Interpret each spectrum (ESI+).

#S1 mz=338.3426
69.0709(0.448) [C5H9+]
81.0706(0.367) [C6H9+]
83.0864(0.950) [C6H11+]
93.0707(0.584) [C7H9+]
95.0862(0.701) [C7H11+]
97.0652(0.516) [C6H9O+]
97.1018(1.000) [C7H13+]
100.0762(0.562) [C5H10NO+]
107.0861(0.583) [C8H11+]
109.1017(0.478) [C8H13+]
111.0810(0.481) [C7H11O+]
111.1172(0.352) [C8H15+]
114.0919(0.560) [C6H12NO+]
121.1019(0.729) [C9H13+]
125.0964(0.364) [C8H13O+]
128.1075(0.335) [C7H14NO+]
135.1175(0.930) [C10H15+]
139.1121(0.328) [C9H15O+]
149.1330(0.753) [C11H17+]
163.1486(0.357) [C12H19+]
303.3052(0.369) [C22H39+ loss of H2O + NH3]
338.3422(0.571) [precursor]
Interpretation: The ion is C22H44NO+. Elutes at 546 s.

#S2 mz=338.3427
69.0710(0.477) [C5H9+]
81.0708(0.444) [C6H9+]
83.0863(0.912) [C6H11+]
93.0705(0.530) [C7H9+]
95.0864(0.760) [C7H11+]
97.0659(0.454) [C6H9O+]
97.1020(1.000) [C7H13+]
100.0765(0.525) [C5H10NO+]
107.0865(0.556) [C8H11+]
109.1021(0.537) [C8H13+]
111.0807(0.463) [C7H11O+]
111.1175(0.347) [C8H15+]
114.0921(0.554) [C6H12NO+]
121.1020(0.776) [C9H13+]
125.0966(0.390) [C8H13O+]
128.1074(0.314) [C7H14NO+]
135.1174(0.894) [C10H15+]
139.1129(0.365) [C9H15O+]
149.1335(0.601) [C11H17+]
163.1492(0.331) [C12H19+]
303.3055(0.302) [C22H39+ loss of H2O + NH3]
338.3426(0.485) [precursor]
Interpretation: The ion is C22H44NO+. Likely class: Fatty Acyls. Elutes at 547 s.

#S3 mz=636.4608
95.0865(0.107) [C7H11+]
97.1018(0.061) [C7H13+]
109.1014(0.077) [C8H13+]
123.0419(0.137)
123.1176(0.106) [C9H15+]
137.0580(0.089)
181.0852(0.061)
195.0998(0.067)
197.0789(0.101)
209.0773(0.064)
211.0954(0.060)
237.1130(0.061)
254.2512(0.071)
285.2441(0.066) [C17H33O3+]
295.1510(0.059)
329.1561(0.110)
493.4308(0.067)
495.4427(1.000) [C31H59O4+]
496.4444(0.370)
497.4521(0.082)
633.4967(0.096)
634.4943(0.108)
Interpretation: Level 3: PE 28:0 | C33H66NO8P | [M+H]+. Elutes at 575 s.

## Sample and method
Organism or sample type: Ceratotherium simum simum
MS platform: maXis
Preparation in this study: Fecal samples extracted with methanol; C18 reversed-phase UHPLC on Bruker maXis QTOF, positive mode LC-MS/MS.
Extract: methanol
Method: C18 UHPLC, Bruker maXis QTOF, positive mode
Material: feces
Dataset: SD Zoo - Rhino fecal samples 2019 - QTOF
Tags: rhino, transition, fecal metabolome
